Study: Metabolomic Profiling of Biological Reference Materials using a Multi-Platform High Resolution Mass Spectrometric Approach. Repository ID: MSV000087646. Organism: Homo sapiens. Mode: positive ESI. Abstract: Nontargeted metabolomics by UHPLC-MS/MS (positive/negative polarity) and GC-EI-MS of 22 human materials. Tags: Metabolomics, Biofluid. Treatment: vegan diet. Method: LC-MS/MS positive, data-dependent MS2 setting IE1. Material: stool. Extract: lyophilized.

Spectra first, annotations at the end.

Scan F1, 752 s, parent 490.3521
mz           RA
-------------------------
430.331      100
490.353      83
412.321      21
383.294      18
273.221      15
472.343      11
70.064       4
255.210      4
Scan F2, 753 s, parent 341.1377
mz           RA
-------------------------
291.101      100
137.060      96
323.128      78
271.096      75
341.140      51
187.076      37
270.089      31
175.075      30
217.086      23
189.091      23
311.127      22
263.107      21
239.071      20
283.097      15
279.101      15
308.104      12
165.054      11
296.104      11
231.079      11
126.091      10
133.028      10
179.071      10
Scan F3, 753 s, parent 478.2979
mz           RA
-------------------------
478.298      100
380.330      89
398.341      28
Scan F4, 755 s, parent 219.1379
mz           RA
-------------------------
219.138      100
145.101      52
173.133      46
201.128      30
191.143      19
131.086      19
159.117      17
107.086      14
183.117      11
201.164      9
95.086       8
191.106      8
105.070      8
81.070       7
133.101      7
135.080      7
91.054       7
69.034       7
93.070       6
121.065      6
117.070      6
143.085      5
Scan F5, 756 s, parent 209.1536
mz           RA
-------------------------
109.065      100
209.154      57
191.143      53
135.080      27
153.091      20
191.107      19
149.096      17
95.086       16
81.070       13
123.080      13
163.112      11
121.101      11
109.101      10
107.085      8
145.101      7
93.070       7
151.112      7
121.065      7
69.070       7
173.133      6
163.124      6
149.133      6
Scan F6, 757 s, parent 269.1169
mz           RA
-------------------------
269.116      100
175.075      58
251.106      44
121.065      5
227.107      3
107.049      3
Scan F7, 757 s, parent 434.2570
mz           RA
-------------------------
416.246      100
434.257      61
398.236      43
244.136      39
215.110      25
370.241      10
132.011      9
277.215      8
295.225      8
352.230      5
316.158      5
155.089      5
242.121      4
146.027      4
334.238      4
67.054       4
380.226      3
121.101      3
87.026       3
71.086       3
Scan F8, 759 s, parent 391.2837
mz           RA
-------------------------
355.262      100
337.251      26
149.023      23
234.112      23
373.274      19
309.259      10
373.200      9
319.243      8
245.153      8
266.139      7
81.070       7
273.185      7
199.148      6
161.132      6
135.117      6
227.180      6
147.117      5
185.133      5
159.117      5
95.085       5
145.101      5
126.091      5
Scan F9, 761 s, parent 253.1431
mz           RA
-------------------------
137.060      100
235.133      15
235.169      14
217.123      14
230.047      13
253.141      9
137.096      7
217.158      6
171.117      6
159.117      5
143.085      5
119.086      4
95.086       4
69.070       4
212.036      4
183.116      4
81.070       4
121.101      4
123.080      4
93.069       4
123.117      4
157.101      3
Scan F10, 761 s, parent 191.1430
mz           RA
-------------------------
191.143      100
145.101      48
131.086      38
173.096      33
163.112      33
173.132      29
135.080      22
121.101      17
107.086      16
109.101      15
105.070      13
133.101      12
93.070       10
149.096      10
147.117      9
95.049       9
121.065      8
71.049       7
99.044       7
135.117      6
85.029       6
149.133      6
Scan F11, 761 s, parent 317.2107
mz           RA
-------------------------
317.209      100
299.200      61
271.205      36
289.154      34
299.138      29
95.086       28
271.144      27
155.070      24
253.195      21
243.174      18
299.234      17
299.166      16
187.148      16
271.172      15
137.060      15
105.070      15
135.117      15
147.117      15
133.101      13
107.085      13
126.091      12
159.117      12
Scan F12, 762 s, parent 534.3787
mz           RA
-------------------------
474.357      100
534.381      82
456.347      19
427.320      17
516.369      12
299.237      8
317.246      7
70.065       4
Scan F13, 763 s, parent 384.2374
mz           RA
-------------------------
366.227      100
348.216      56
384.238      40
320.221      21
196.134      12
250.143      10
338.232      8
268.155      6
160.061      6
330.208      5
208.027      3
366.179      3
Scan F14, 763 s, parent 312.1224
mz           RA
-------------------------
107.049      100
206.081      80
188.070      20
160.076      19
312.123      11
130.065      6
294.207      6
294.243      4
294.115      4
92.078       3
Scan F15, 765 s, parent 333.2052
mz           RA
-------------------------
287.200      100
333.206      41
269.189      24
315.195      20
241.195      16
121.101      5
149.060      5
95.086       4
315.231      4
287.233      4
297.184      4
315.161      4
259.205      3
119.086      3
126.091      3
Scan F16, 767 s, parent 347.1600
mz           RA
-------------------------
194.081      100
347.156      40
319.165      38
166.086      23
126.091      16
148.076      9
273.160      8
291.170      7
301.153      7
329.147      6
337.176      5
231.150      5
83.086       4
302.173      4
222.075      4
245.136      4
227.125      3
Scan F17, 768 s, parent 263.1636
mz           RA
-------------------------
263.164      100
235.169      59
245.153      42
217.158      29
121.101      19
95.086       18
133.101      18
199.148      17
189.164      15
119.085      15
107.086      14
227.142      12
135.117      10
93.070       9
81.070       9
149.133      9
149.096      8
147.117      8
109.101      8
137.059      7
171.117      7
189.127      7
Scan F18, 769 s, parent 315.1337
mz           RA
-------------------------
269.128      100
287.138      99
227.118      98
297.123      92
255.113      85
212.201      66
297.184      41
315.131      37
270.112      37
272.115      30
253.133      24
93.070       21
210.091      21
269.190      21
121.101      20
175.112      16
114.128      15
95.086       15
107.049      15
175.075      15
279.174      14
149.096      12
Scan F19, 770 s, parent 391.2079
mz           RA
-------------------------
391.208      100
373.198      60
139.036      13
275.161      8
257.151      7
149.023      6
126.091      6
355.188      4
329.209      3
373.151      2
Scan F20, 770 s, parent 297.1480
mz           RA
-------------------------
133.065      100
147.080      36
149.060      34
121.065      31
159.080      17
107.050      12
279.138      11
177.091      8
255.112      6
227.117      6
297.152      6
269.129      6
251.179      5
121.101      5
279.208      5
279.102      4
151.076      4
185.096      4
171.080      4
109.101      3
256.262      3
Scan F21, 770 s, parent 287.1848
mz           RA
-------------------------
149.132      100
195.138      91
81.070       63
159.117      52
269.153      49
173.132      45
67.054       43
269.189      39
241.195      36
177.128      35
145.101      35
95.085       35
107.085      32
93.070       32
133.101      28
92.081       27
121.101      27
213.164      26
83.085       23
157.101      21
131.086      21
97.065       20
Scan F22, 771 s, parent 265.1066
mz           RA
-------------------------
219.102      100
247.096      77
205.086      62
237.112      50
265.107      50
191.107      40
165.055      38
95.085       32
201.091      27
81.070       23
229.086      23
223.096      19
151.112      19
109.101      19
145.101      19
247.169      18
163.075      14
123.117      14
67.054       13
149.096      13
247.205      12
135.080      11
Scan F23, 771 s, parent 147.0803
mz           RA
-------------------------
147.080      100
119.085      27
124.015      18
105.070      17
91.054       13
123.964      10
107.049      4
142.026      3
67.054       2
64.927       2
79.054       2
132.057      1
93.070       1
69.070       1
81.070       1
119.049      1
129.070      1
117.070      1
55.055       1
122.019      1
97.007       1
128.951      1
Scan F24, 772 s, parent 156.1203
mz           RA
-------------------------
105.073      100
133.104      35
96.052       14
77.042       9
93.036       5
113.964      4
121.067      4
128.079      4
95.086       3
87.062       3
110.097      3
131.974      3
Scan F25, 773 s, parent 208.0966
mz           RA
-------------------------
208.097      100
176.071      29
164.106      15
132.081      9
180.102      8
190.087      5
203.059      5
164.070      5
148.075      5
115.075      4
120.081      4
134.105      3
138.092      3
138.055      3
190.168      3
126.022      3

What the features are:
F1 (490.3521): Ion formula C29H48NO5+; adduct and structure open. Likely class: Steroids and steroid derivatives.
Peaks:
  490.353 = precursor
  472.343 = C29H46NO4+ (H2O lost)
  430.331 = C27H44NO3+ (C2H4O2 lost)
  412.321 = C27H42NO2+ (C2H6O3 lost)
  383.294 = C26H39O2+ (C3H9NO3 lost)
  273.221 = C19H29O+
F2 (341.1377): Ion formula C20H21O5+; adduct and structure open.
Peaks:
  341.140 = precursor
  323.128 = C20H19O4+ (H2O lost)
  311.127 = C19H19O4+ (CH2O lost)
  308.104 = C19H16O4+•
  296.104 = C18H16O4+•
  291.101 = C19H15O3+ (CH6O2 lost)
  283.097 = C17H15O4+ (C3H6O lost)
  279.101 = C18H15O3+ (C2H6O2 lost)
  271.096 = C16H15O4+ (C4H6O lost)
  270.089 = C16H14O4+•
  263.107 = C18H15O2+ (C2H6O3 lost)
  239.071 = C15H11O3+ (C5H10O2 lost)
  231.079 = C17H11O+ (C3H10O4 lost)
  217.086 = C13H13O3+ (C7H8O2 lost)
  189.091 = C12H13O2+ (C8H8O3 lost)
  187.076 = C12H11O2+ (C8H10O3 lost)
  179.071 = C10H11O3+ (C10H10O2 lost)
  175.075 = C11H11O2+ (C9H10O3 lost)
  165.054 = C9H9O3+ (C11H12O2 lost)
  137.060 = C8H9O2+
  133.028 = C8H5O2+
F3 (478.2979): Ion formula C27H44NO4S+; adduct and structure open.
Peaks:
  478.298 = precursor
  398.341 = C27H44NO+ (SO3 lost)
  380.330 = C27H42N+ (H2O4S lost)
F4 (219.1379): Ion formula C14H19O2+; adduct and structure open.
Peaks:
  219.138 = precursor
  201.128 = C14H17O+ (H2O lost)
  191.143 = C13H19O+ (CO lost)
  191.106 = C12H15O2+ (C2H4 lost)
  183.117 = C14H15+ (2 H2O lost)
  173.133 = C13H17+ (CH2O2 lost)
  159.117 = C12H15+ (C2H4O2 lost)
  145.101 = C11H13+ (C3H6O2 lost)
  143.085 = C11H11+ (C3H8O2 lost)
  135.080 = C9H11O+ (C5H8O lost)
  133.101 = C10H13+ (C4H6O2 lost)
  131.086 = C10H11+ (C4H8O2 lost)
  121.065 = C8H9O+ (C6H10O lost)
  117.070 = C9H9+ (C5H10O2 lost)
  107.086 = C8H11+ (C6H8O2 lost)
  105.070 = C8H9+ (C6H10O2 lost)
  95.086 = C7H11+ (C7H8O2 lost)
  93.070 = C7H9+ (C7H10O2 lost)
  91.054 = C7H7+ (C7H12O2 lost)
  81.070 = C6H9+ (C8H10O2 lost)
  69.034 = C4H5O+ (C10H14O lost)
F5 (209.1536): Ion formula C13H21O2+; adduct and structure open.
Peaks:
  209.154 = precursor
  191.143 = C13H19O+ (H2O lost)
  173.133 = C13H17+ (2 H2O lost)
  163.112 = C11H15O+ (C2H6O lost)
  153.091 = C9H13O2+ (C4H8 lost)
  151.112 = C10H15O+ (C3H6O lost)
  149.133 = C11H17+ (C2H4O2 lost)
  149.096 = C10H13O+ (C3H8O lost)
  145.101 = C11H13+ (C2H8O2 lost)
  135.080 = C9H11O+ (C4H10O lost)
  123.080 = C8H11O+ (C5H10O lost)
  121.101 = C9H13+ (C4H8O2 lost)
  121.065 = C8H9O+ (C5H12O lost)
  109.101 = C8H13+ (C5H8O2 lost)
  109.065 = C7H9O+ (C6H12O lost)
  107.085 = C8H11+ (C5H10O2 lost)
  95.086 = C7H11+ (C6H10O2 lost)
  93.070 = C7H9+ (C6H12O2 lost)
  81.070 = C6H9+ (C7H12O2 lost)
  69.070 = C5H9+ (C8H12O2 lost)
F6 (269.1169): Ion formula C17H17O3+; adduct and structure open.
Peaks:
  269.116 = precursor
  251.106 = C17H15O2+ (H2O lost)
  227.107 = C15H15O2+ (C2H2O lost)
  175.075 = C11H11O2+ (C6H6O lost)
  121.065 = C8H9O+ (C9H8O2 lost)
  107.049 = C7H7O+ (C10H10O2 lost)
F7 (434.2570): Ion C21H40NO6S+, likely [M+H]+ of C21H39NO6S; structure open.
Peaks:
  434.257 = precursor
  416.246 = C21H38NO5S+ (H2O lost)
  398.236 = C21H36NO4S+ (2 H2O lost)
  370.241 = C20H36NO3S+ (CH2O2 + H2O lost)
  352.230 = C20H34NO2S+ (CH6O4 lost)
  316.158 = C15H26NO4S+ (C6H14O2 lost)
  277.215 = C18H29O2+ (C3H11NO4S lost)
  244.136 = C12H22NO2S+ (C9H18O4 lost)
  242.121 = C12H20NO2S+ (C9H20O4 lost)
  215.110 = C11H19O2S+
  155.089 = C9H15S+
  132.011 = C4H6NO2S+
F8 (391.2837): Ion formula C24H39O4+; adduct and structure open. Likely class: Steroids and steroid derivatives.
Peaks:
  373.274 = C24H37O3+ (H2O lost)
  355.262 = C24H35O2+ (2 H2O lost)
  319.243 = C24H31+ (H8O4 lost)
  273.185 = C18H25O2+ (C6H14O2 lost)
  245.153 = C16H21O2+ (C8H18O2 lost)
  227.180 = C17H23+ (C7H16O4 lost)
  199.148 = C15H19+ (C9H20O4 lost)
  185.133 = C14H17+
  161.132 = C12H17+
  159.117 = C12H15+
  149.023 = C8H5O3+
  147.117 = C11H15+
  145.101 = C11H13+
  135.117 = C10H15+
  95.085 = C7H11+
  81.070 = C6H9+
F9 (253.1431): Ion C14H21O4+, likely [M+H]+ of C14H20O4; structure open.
Peaks:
  253.141 = precursor
  235.133 = C14H19O3+ (H2O lost)
  217.123 = C14H17O2+ (2 H2O lost)
  171.117 = C13H15+ (CH6O4 lost)
  159.117 = C12H15+ (C2H6O4 lost)
  143.085 = C11H11+ (C3H10O4 lost)
  137.096 = C9H13O+ (C5H8O3 lost)
  137.060 = C8H9O2+ (C6H12O2 lost)
  119.086 = C9H11+ (C5H10O4 lost)
  95.086 = C7H11+ (C7H10O4 lost)
  69.070 = C5H9+ (C9H12O4 lost)
Chance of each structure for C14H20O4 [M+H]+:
  0.08 7-(3-hydroxy-5-methoxyphenyl)heptanoic acid, COc1cc(O)cc(CCCCCCC(=O)O)c1
  0.03 COc1cc(CCCCCCC(=O)O)ccc1O (in silico)
  0.89 none of these
F10 (191.1430): Ion formula C13H19O+; adduct and structure open.
Peaks:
  191.143 = precursor
  173.132 = C13H17+ (H2O lost)
  163.112 = C11H15O+ (C2H4 lost)
  149.133 = C11H17+ (C2H2O lost)
  149.096 = C10H13O+ (C3H6 lost)
  147.117 = C11H15+ (C2H4O lost)
  145.101 = C11H13+ (C2H6O lost)
  135.117 = C10H15+ (C3H4O lost)
  135.080 = C9H11O+ (C4H8 lost)
  133.101 = C10H13+ (C3H6O lost)
  131.086 = C10H11+ (C3H8O lost)
  121.101 = C9H13+ (C4H6O lost)
  121.065 = C8H9O+ (C5H10 lost)
  109.101 = C8H13+ (C5H6O lost)
  107.086 = C8H11+ (C5H8O lost)
  105.070 = C8H9+ (C5H10O lost)
  95.049 = C6H7O+ (C7H12 lost)
  93.070 = C7H9+ (C6H10O lost)
  71.049 = C4H7O+ (C9H12 lost)
F11 (317.2107): Ion formula C20H29O3+; adduct and structure open.
Peaks:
  317.209 = precursor
  299.200 = C20H27O2+ (H2O lost)
  271.205 = C19H27O+ (CH2O2 lost)
  253.195 = C19H25+ (CH2O2 + H2O lost)
  243.174 = C17H23O+ (C3H6O2 lost)
  187.148 = C14H19+ (C6H10O3 lost)
  159.117 = C12H15+ (C8H14O3 lost)
  155.070 = C8H11O3+ (C12H18 lost)
  147.117 = C11H15+ (C9H14O3 lost)
  137.060 = C8H9O2+ (C12H20O lost)
  135.117 = C10H15+ (C10H14O3 lost)
  133.101 = C10H13+ (C10H16O3 lost)
  107.085 = C8H11+
  105.070 = C8H9+
  95.086 = C7H11+
F12 (534.3787): Ion formula C31H52NO6+; adduct and structure open. Likely class: Steroids and steroid derivatives.
Peaks:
  534.381 = precursor
  516.369 = C31H50NO5+ (H2O lost)
  474.357 = C29H48NO4+ (C2H4O2 lost)
  456.347 = C29H46NO3+ (C2H6O3 lost)
  427.320 = C28H43O3+ (C3H9NO3 lost)
  299.237 = C21H31O+
F13 (384.2374): Ion C20H34NO6+, likely [M+H]+ of C20H33NO6; structure open.
Peaks:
  384.238 = precursor
  366.227 = C20H32NO5+ (H2O lost)
  348.216 = C20H30NO4+ (2 H2O lost)
  338.232 = C19H32NO4+ (CH2O2 lost)
  320.221 = C19H30NO3+ (CH2O2 + H2O lost)
  268.155 = C14H22NO4+ (C6H12O2 lost)
  250.143 = C14H20NO3+ (C6H14O3 lost)
  196.134 = C11H18NO2+ (C9H16O4 lost)
  160.061 = C6H10NO4+
F14 (312.1224): Ion C18H18NO4+, likely [M+H]+ of C18H17NO4; structure open. Likely class: Indoles and derivatives.
Peaks:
  312.123 = precursor
  206.081 = C11H12NO3+ (C7H6O lost)
  188.070 = C11H10NO2+ (C7H8O2 lost)
  160.076 = C10H10NO+ (C8H8O3 lost)
  130.065 = C9H8N+ (C9H10O4 lost)
  107.049 = C7H7O+
F15 (333.2052): Ion C20H29O4+, likely [M+H]+ of C20H28O4; structure open.
Peaks:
  333.206 = precursor
  315.195 = C20H27O3+ (H2O lost)
  297.184 = C20H25O2+ (2 H2O lost)
  287.200 = C19H27O2+ (CH2O2 lost)
  269.189 = C19H25O+ (CH2O2 + H2O lost)
  241.195 = C18H25+ (C2H4O4 lost)
  149.060 = C9H9O2+ (C11H20O2 lost)
  121.101 = C9H13+
  95.086 = C7H11+
Chance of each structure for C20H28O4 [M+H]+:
  0.11 pinusolidic acid, C=C1CCC2C(C)(C(=O)O)CCCC2(C)C1CCC1=CCOC1=O
  0.07 Gibberellin A12, C=C1CC23CC1CCC2C1(C)CCCC(C)(C(=O)O)C1C3C(=O)O
  0.03 CC1CCC2C3(C)CCCC2(OC3=O)C1(C)CCC1=CC(=O)OC1
  0.79 none of these
F16 (347.1600): Ion formula probably C18H23N2O5+.
Peaks:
  347.156 = precursor
  319.165 = C17H23N2O4+ (CO lost)
  291.170 = C16H23N2O3+ (C2O2 lost)
  273.160 = C16H21N2O2+ (C2H2O3 lost)
  231.150 = C14H19N2O+ (C4H4O4 lost)
  194.081 = C10H12NO3+ (C8H11NO2 lost)
  166.086 = C9H12NO2+ (C9H11NO3 lost)
  148.076 = C9H10NO+ (C9H13NO4 lost)
  126.091 = C7H12NO+
  83.086 = C6H11+
F17 (263.1636): Ion formula C16H23O3+; adduct and structure open.
Peaks:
  263.164 = precursor
  245.153 = C16H21O2+ (H2O lost)
  235.169 = C15H23O2+ (CO lost)
  217.158 = C15H21O+ (CH2O2 lost)
  199.148 = C15H19+ (CH2O2 + H2O lost)
  189.164 = C14H21+ (C2H2O3 lost)
  189.127 = C13H17O+ (C3H6O2 lost)
  171.117 = C13H15+ (C3H8O3 lost)
  149.133 = C11H17+ (C5H6O3 lost)
  149.096 = C10H13O+ (C6H10O2 lost)
  147.117 = C11H15+ (C5H8O3 lost)
  137.059 = C8H9O2+ (C8H14O lost)
  135.117 = C10H15+ (C6H8O3 lost)
  133.101 = C10H13+ (C6H10O3 lost)
  121.101 = C9H13+ (C7H10O3 lost)
  119.085 = C9H11+ (C7H12O3 lost)
  109.101 = C8H13+ (C8H10O3 lost)
  107.086 = C8H11+ (C8H12O3 lost)
  95.086 = C7H11+ (C9H12O3 lost)
  93.070 = C7H9+ (C9H14O3 lost)
  81.070 = C6H9+ (C10H14O3 lost)
F18 (315.1337): Ion C17H19N2O4+, likely [M+H]+ of C17H18N2O4; structure open.
Peaks:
  315.131 = precursor
  297.123 = C17H17N2O3+ (H2O lost)
  287.138 = C16H19N2O3+ (CO lost)
  272.115 = C15H16N2O3+•
  270.112 = C16H16NO3+ (CH3NO lost)
  269.128 = C16H17N2O2+ (CH2O2 lost)
  255.113 = C15H15N2O2+ (C2H4O2 lost)
  253.133 = C16H17N2O+ (CH2O3 lost)
  227.118 = C14H15N2O+ (C3H4O3 lost)
  210.091 = C14H12NO+ (C3H7NO3 lost)
  175.112 = C12H15O+ (C5H4N2O3 lost)
  175.075 = C11H11O2+ (C6H8N2O2 lost)
  149.096 = C10H13O+ (C7H6N2O3 lost)
  121.101 = C9H13+ (C8H6N2O4 lost)
  107.049 = C7H7O+
  95.086 = C7H11+
  93.070 = C7H9+
Chance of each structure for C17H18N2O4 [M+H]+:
  0.08 C=CC1=C(C)C(=Cc2[nH]c(C=O)c(CCC(=O)O)c2C)NC1=O
  0.08 C=CC1=C(C)C(=O)NC1=Cc1[nH]c(C=O)c(CCC(=O)O)c1C
  0.84 none of these
F19 (391.2079): Ion C20H32NaO6+, likely [M+Na]+ of C20H32O6; structure open. Likely class: Fatty Acyls.
Peaks:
  391.208 = precursor
  373.198 = C20H30NaO5+ (H2O lost)
  329.209 = C19H30NaO3+ (CH2O3 lost)
  275.161 = C15H24NaO3+ (C5H8O3 lost)
  257.151 = C15H22NaO2+ (C5H10O4 lost)
  149.023 = C8H5O3+
  139.036 = C5H8NaO3+
F20 (297.1480): Ion formula C19H21O3+; adduct and structure open.
Peaks:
  297.152 = precursor
  279.138 = C19H19O2+ (H2O lost)
  185.096 = C13H13O+ (C6H8O2 lost)
  177.091 = C11H13O2+ (C8H8O lost)
  159.080 = C11H11O+ (C8H10O2 lost)
  151.076 = C9H11O2+ (C10H10O lost)
  149.060 = C9H9O2+ (C10H12O lost)
  147.080 = C10H11O+ (C9H10O2 lost)
  133.065 = C9H9O+ (C10H12O2 lost)
  121.101 = C9H13+ (C10H8O3 lost)
  121.065 = C8H9O+ (C11H12O2 lost)
  107.050 = C7H7O+ (C12H14O2 lost)
F21 (287.1848): Ion formula C15H27O5+; adduct and structure open. This ion alone may not settle the call.
Peaks:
  195.138 = C12H19O2+ (C3H8O3 lost)
  177.128 = C12H17O+ (C3H10O4 lost)
  173.132 = C13H17+ (C2H10O5 lost)
  159.117 = C12H15+ (C3H12O5 lost)
  157.101 = C12H13+ (C3H14O5 lost)
  149.132 = C11H17+ (C4H10O5 lost)
  145.101 = C11H13+ (C4H14O5 lost)
  133.101 = C10H13+ (C5H14O5 lost)
  131.086 = C10H11+ (C5H16O5 lost)
  121.101 = C9H13+ (C6H14O5 lost)
  107.085 = C8H11+ (C7H16O5 lost)
  97.065 = C6H9O+ (C9H18O4 lost)
  95.085 = C7H11+ (C8H16O5 lost)
  93.070 = C7H9+ (C8H18O5 lost)
  83.085 = C6H11+
  81.070 = C6H9+
  67.054 = C5H7+
F22 (265.1066): Ion formula C14H17O5+; adduct and structure open.
Peaks:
  265.107 = precursor
  247.096 = C14H15O4+ (H2O lost)
  237.112 = C13H17O4+ (CO lost)
  229.086 = C14H13O3+ (2 H2O lost)
  223.096 = C12H15O4+ (C2H2O lost)
  219.102 = C13H15O3+ (CH2O2 lost)
  205.086 = C12H13O3+ (C2H4O2 lost)
  201.091 = C13H13O2+ (CH2O2 + H2O lost)
  191.107 = C12H15O2+ (C2H2O3 lost)
  165.055 = C9H9O3+ (C5H8O2 lost)
  163.075 = C10H11O2+ (C4H6O3 lost)
  151.112 = C10H15O+ (C4H2O4 lost)
  149.096 = C10H13O+ (C4H4O4 lost)
  145.101 = C11H13+ (C3H4O5 lost)
  135.080 = C9H11O+ (C5H6O4 lost)
  109.101 = C8H13+ (C6H4O5 lost)
  95.085 = C7H11+ (C7H6O5 lost)
  81.070 = C6H9+ (C8H8O5 lost)
  67.054 = C5H7+ (C9H10O5 lost)
F23 (147.0803): Ion formula C10H11O+; adduct and structure open. Co-elutes with F20, which gives this ion as a fragment: possibly formed in the source.
Peaks:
  147.080 = precursor
  119.085 = C9H11+ (CO lost)
  107.049 = C7H7O+ (C3H4 lost)
  105.070 = C8H9+ (C2H2O lost)
  93.070 = C7H9+ (C3H2O lost)
  91.054 = C7H7+ (C3H4O lost)
  81.070 = C6H9+ (C4H2O lost)
  79.054 = C6H7+ (C4H4O lost)
  67.054 = C5H7+ (C5H4O lost)
F24 (156.1203): No annotation.
F25 (208.0966): Ion formula C11H14NO3+; adduct and structure open.
Peaks:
  208.097 = precursor
  190.087 = C11H12NO2+ (H2O lost)
  180.102 = C10H14NO2+ (CO lost)
  176.071 = C10H10NO2+ (CH4O lost)
  164.106 = C10H14NO+ (CO2 lost)
  164.070 = C9H10NO2+ (C2H4O lost)
  148.075 = C9H10NO+ (C2H4O2 lost)
  138.092 = C8H12NO+ (C3H2O2 lost)
  138.055 = C7H8NO2+ (C4H6O lost)
  132.081 = C9H10N+ (C2H4O3 lost)
  120.081 = C8H10N+ (C3H4O3 lost)
  115.075 = C6H11O2+ (C5H3NO lost)
